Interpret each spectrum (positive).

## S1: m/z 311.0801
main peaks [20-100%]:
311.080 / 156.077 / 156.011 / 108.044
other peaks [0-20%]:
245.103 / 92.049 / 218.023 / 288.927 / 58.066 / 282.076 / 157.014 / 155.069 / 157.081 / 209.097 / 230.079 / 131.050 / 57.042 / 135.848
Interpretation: Level 2: Sulfadimethoxine | C12H14N4O4S | [M+H]+ | COc1cc(NS(=O)(=O)c2ccc(N)cc2)nc(OC)n1 The spectrum does not separate it from Sulfadoxine (COc1ncnc(NS(=O)(=O)c2ccc(N)cc2)c1OC). Compound class: Benzenoids > Benzene and substituted derivatives. tR 198 s.
Peak formulas, by exact mass: m/z 311.080 precursor; m/z 245.103 C12H13N4O2+ loss of H2O2S; m/z 218.023 C6H8N3O4S+ loss of C6H7N; m/z 156.077 C6H10N3O2+ loss of C6H5NO2S; m/z 156.011 C6H6NO2S+ loss of C6H9N3O2; m/z 108.044 C6H6NO+; m/z 92.049 C6H6N+

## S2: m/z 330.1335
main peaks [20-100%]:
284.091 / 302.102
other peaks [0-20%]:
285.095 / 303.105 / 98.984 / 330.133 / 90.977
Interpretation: Ion C18H20NO5+, likely [M+H]+ of C18H19NO5; structure open. Confidence 0.98. tR 206 s.
Peak formulas, by exact mass: m/z 330.133 precursor; m/z 302.102 C16H16NO5+ loss of C2H4; m/z 284.091 C16H14NO4+ loss of C2H6O

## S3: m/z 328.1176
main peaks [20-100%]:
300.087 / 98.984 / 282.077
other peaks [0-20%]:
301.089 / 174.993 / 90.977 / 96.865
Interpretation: Composition C18H18NO5+; not identified further. Another ion of the same compound would help confirm this. Confidence 0.91. tR 213 s.
Peak formulas, by exact mass: m/z 300.087 C16H14NO5+ loss of C2H4; m/z 282.077 C16H12NO4+ loss of C2H6O

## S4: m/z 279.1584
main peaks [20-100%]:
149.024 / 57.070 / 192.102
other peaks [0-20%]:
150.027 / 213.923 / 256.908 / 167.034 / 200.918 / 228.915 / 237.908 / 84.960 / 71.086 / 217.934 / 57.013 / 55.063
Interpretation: Ion C16H23O4+, likely [M+H]+ of C16H22O4; structure open. Class: Benzene and substituted derivatives. Confidence 0.97. tR 22 s.
Peak formulas, by exact mass: m/z 167.034 C8H7O4+ loss of C8H16; m/z 149.024 C8H5O3+ loss of C8H18O; m/z 57.070 C4H9+
Ranked candidates for C16H22O4 [M+H]+: Dibutyl phthalate, CCCCOC(=O)c1ccccc1C(=O)OCCCC 0.30; Diisobutyl phthalate, CC(C)COC(=O)c1ccccc1C(=O)OCC(C)C 0.06; none of these 0.64

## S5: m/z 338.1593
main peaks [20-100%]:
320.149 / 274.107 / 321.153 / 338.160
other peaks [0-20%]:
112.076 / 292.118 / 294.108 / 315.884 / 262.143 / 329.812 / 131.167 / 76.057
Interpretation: Ion C17H24NO6+, likely [M+H]+ of C17H23NO6; structure open. Confidence 0.77. tR 112 s.
Peak formulas, by exact mass: m/z 338.160 precursor; m/z 320.149 C17H22NO5+ loss of H2O; m/z 292.118 C15H18NO5+ loss of C2H6O; m/z 274.107 C15H16NO4+ loss of C2H8O2; m/z 262.143 C15H20NO3+ loss of C2H4O3; m/z 112.076 C6H10NO+

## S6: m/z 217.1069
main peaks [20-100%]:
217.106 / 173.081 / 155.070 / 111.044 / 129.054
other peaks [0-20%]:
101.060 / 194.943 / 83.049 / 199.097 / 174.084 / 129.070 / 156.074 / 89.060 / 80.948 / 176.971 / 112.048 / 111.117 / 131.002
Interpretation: Composition C10H17O5+; not identified further. Confidence 0.99. tR 174 s.
Peak formulas, by exact mass: m/z 217.106 precursor; m/z 199.097 C10H15O4+ loss of H2O; m/z 173.081 C8H13O4+ loss of C2H4O; m/z 155.070 C8H11O3+ loss of C2H6O2; m/z 129.054 C6H9O3+ loss of C4H8O2; m/z 111.044 C6H7O2+ loss of C4H10O3; m/z 101.060 C5H9O2+ loss of C5H8O3; m/z 89.060 C4H9O2+ loss of C6H8O3; m/z 83.049 C5H7O+ loss of C5H10O4

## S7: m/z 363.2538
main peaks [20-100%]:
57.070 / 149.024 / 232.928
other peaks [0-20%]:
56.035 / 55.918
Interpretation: Ion C22H35O4+, likely [M+H]+ of C22H34O4; structure open. Confidence 1.00. tR 49 s.
Peak formulas, by exact mass: m/z 149.024 C8H5O3+; m/z 57.070 C4H9+
Ranked candidates for C22H34O4 [M+H]+: Diisoheptyl phthalate, CC(C)CCCCOC(=O)c1ccccc1C(=O)OCCCCC(C)C 0.24; Diheptyl phthalate, CCCCCCCOC(=O)c1ccccc1C(=O)OCCCCCCC 0.23; none of these 0.53

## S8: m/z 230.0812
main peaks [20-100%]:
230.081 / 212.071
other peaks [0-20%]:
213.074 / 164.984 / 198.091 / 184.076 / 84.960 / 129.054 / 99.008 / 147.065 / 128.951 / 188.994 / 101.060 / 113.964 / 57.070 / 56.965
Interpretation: Ion C13H12NO3+, likely [M+H]+ of C13H11NO3; structure open. Confidence 0.95. tR 92 s.
Peak formulas, by exact mass: m/z 230.081 precursor; m/z 212.071 C13H10NO2+ loss of H2O

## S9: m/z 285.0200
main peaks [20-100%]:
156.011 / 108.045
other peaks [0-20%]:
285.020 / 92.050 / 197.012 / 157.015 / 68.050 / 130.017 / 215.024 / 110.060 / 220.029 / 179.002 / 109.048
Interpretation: Putatively Sulfachloropyridazine (C10H9ClN4O2S, [M+H]+): Nc1ccc(S(=O)(=O)Nc2ccc(Cl)nn2)cc1 Alternative with the same formula: Sulfaclozine (Nc1ccc(S(=O)(=O)Nc2cncc(Cl)n2)cc1). (Benzene and substituted derivatives). tR 155 s.
Peak formulas, by exact mass: m/z 285.020 precursor; m/z 156.011 C6H6NO2S+ loss of C4H4ClN3; m/z 130.017 C4H5ClN3+ loss of C6H5NO2S; m/z 110.060 C6H8NO+ loss of C4H2ClN3OS; m/z 108.045 C6H6NO+ loss of C4H4ClN3OS; m/z 92.050 C6H6N+ loss of C4H4ClN3O2S

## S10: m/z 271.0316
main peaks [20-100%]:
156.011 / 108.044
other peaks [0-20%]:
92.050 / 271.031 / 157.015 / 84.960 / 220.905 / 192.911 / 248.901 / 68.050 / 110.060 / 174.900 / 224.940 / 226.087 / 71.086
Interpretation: C9H10N4O2S2, seen as [M+H]+; assigned to sulfamethizole, Cc1nnc(NS(=O)(=O)c2ccc(N)cc2)s1. Confidence 0.92. tR 138 s.
Peak formulas, by exact mass: m/z 271.031 precursor; m/z 156.011 C6H6NO2S+ (*S(=O)(=O)c1ccc(N)cc1); m/z 108.044 C6H6NO+ loss of C3H5N3OS2; m/z 92.050 C6H6N+ (*c1ccc(N)cc1)
Ranked candidates for C9H10N4O2S2 [M+H]+: sulfamethizole, Cc1nnc(NS(=O)(=O)c2ccc(N)cc2)s1 0.92; none of these 0.08

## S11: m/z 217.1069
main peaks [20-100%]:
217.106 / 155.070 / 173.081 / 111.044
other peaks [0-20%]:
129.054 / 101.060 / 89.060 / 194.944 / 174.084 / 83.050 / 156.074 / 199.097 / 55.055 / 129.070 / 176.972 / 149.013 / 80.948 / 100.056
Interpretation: Composition C10H17O5+; not identified further. Confidence 0.99. tR 164 s.
Peak formulas, by exact mass: m/z 217.106 precursor; m/z 199.097 C10H15O4+ loss of H2O; m/z 173.081 C8H13O4+ loss of C2H4O; m/z 155.070 C8H11O3+ loss of C2H6O2; m/z 129.054 C6H9O3+ loss of C4H8O2; m/z 111.044 C6H7O2+ loss of C4H10O3; m/z 101.060 C5H9O2+ loss of C5H8O3; m/z 89.060 C4H9O2+ loss of C6H8O3; m/z 83.050 C5H7O+ loss of C5H10O4; m/z 55.055 C4H7+ loss of C6H10O5

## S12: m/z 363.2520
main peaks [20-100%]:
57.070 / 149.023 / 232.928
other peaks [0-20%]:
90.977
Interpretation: Ion C22H35O4+, likely [M+H]+ of C22H34O4; structure open. Class: Benzene and substituted derivatives. Confidence 1.00. tR 60 s.
Peak formulas, by exact mass: m/z 149.023 C8H5O3+; m/z 57.070 C4H9+
Ranked candidates for C22H34O4 [M+H]+: Diisoheptyl phthalate, CC(C)CCCCOC(=O)c1ccccc1C(=O)OCCCCC(C)C 0.24; Diheptyl phthalate, CCCCCCCOC(=O)c1ccccc1C(=O)OCCCCCCC 0.23; none of these 0.53

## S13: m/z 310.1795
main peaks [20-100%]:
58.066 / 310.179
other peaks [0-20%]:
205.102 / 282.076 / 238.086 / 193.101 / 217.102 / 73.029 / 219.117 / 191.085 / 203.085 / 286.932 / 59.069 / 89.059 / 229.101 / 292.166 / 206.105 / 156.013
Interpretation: Composition C20H24NO2+; not identified further. Confidence 1.00. tR 162 s.
Peak formulas, by exact mass: m/z 310.179 precursor; m/z 205.102 C16H13+ loss of C4H11NO2; m/z 58.066 C3H8N+

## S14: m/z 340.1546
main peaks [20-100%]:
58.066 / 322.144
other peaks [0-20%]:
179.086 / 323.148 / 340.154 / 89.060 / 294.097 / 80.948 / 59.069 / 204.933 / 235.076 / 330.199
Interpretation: Composition C20H22NO4+; not identified further. Confidence 0.97. tR 158 s.
Peak formulas, by exact mass: m/z 340.154 precursor; m/z 322.144 C20H20NO3+ loss of H2O; m/z 179.086 C14H11+ loss of C6H11NO4; m/z 58.066 C3H8N+

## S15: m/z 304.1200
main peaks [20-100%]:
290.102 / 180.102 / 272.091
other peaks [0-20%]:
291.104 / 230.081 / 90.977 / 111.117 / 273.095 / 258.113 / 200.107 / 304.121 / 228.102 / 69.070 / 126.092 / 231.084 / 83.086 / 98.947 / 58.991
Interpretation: Composition C16H18NO5+; not identified further. Confidence 0.95. tR 192 s.
Peak formulas, by exact mass: m/z 304.121 precursor; m/z 290.102 C15H16NO5+ loss of CH2; m/z 272.091 C15H14NO4+ loss of CH4O; m/z 258.113 C15H16NO3+ loss of CH2O2; m/z 230.081 C13H12NO3+ loss of C3H6O2; m/z 228.102 C14H14NO2+ loss of C2H4O3; m/z 200.107 C13H14NO+ loss of C3H4O4; m/z 180.102 C10H14NO2+ loss of C6H4O3; m/z 69.070 C5H9+

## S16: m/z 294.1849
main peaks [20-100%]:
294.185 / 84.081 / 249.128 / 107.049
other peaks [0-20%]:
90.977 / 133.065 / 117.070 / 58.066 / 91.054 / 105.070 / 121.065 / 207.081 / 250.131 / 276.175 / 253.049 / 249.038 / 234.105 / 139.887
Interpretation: Ion C20H24NO+, likely [M+H]+ of C20H23NO; structure open. Confidence 0.93. tR 177 s.
Peak formulas, by exact mass: m/z 294.185 precursor; m/z 276.175 C20H22N+ loss of H2O; m/z 249.128 C18H17O+ loss of C2H7N; m/z 207.081 C15H11O+ loss of C5H13N; m/z 133.065 C9H9O+ loss of C11H15N; m/z 121.065 C8H9O+ loss of C12H15N; m/z 117.070 C9H9+ loss of C11H15NO; m/z 107.049 C7H7O+ loss of C13H17N; m/z 105.070 C8H9+ loss of C12H15NO; m/z 91.054 C7H7+; m/z 84.081 C5H10N+; m/z 58.066 C3H8N+
Ranked candidates for C20H23NO [M+H]+: CN(C)CCC=C1c2ccccc2CCc2cc(O)ccc21 0.22; CN(C)CCC=C1c2ccccc2CCc2ccc(O)cc21 0.10; CN(C)CCC=C1c2ccccc2CCc2c(O)cccc21 (in silico) 0.03; none of these 0.65

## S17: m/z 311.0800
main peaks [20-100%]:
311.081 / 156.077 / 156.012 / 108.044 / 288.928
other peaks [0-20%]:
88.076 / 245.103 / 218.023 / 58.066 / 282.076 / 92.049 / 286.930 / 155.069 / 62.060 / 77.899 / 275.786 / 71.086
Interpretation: Formula C12H14N4O4S, ion [M+H]+. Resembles Sulfadimethoxine (COc1cc(NS(=O)(=O)c2ccc(N)cc2)nc(OC)n1) but not peak for peak; possibly an isomer. Could also be Sulfadoxine (COc1ncnc(NS(=O)(=O)c2ccc(N)cc2)c1OC). Class: Benzenoids / Benzene and substituted derivatives. tR 208 s.
Peak formulas, by exact mass: m/z 311.081 precursor; m/z 245.103 C12H13N4O2+ loss of H2O2S; m/z 218.023 C6H8N3O4S+ loss of C6H7N; m/z 156.077 C6H10N3O2+ loss of C6H5NO2S; m/z 156.012 C6H6NO2S+ loss of C6H9N3O2; m/z 108.044 C6H6NO+; m/z 92.049 C6H6N+

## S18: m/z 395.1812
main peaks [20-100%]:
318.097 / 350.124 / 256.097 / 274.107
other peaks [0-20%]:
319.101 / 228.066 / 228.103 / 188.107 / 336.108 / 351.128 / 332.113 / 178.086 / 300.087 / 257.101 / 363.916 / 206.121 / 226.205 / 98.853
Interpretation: No annotation. tR 97 s.

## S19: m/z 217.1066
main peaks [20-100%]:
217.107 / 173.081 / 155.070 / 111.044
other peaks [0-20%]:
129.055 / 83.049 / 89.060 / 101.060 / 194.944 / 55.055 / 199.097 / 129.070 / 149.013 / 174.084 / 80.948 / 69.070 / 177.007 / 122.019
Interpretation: Composition C10H17O5+; not identified further. Confidence 0.99. tR 208 s.
Peak formulas, by exact mass: m/z 217.107 precursor; m/z 199.097 C10H15O4+ loss of H2O; m/z 173.081 C8H13O4+ loss of C2H4O; m/z 155.070 C8H11O3+ loss of C2H6O2; m/z 129.055 C6H9O3+ loss of C4H8O2; m/z 111.044 C6H7O2+ loss of C4H10O3; m/z 101.060 C5H9O2+ loss of C5H8O3; m/z 89.060 C4H9O2+ loss of C6H8O3; m/z 83.049 C5H7O+ loss of C5H10O4; m/z 69.070 C5H9+ loss of C5H8O5; m/z 55.055 C4H7+ loss of C6H10O5

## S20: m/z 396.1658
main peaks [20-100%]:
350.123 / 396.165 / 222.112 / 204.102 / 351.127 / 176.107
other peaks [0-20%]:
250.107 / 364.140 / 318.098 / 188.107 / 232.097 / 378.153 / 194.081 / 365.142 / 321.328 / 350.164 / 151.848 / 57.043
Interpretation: Composition C19H26NO8+; not identified further. Confidence 0.96. tR 177 s.
Peak formulas, by exact mass: m/z 396.165 precursor; m/z 378.153 C19H24NO7+ loss of H2O; m/z 364.140 C18H22NO7+ loss of CH4O; m/z 350.123 C17H20NO7+ loss of C2H6O; m/z 318.098 C16H16NO6+ loss of C3H10O2; m/z 250.107 C13H16NO4+ loss of C6H10O4; m/z 232.097 C13H14NO3+ loss of C6H12O5; m/z 222.112 C12H16NO3+ loss of C7H10O5; m/z 204.102 C12H14NO2+ loss of C7H12O6; m/z 194.081 C10H12NO3+; m/z 188.107 C12H14NO+; m/z 176.107 C11H14NO+

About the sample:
Acquired on: Q Exactive
Material: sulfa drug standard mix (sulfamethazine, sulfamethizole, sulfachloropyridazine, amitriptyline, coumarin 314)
Run type: standard
Title: ONR RatStudy
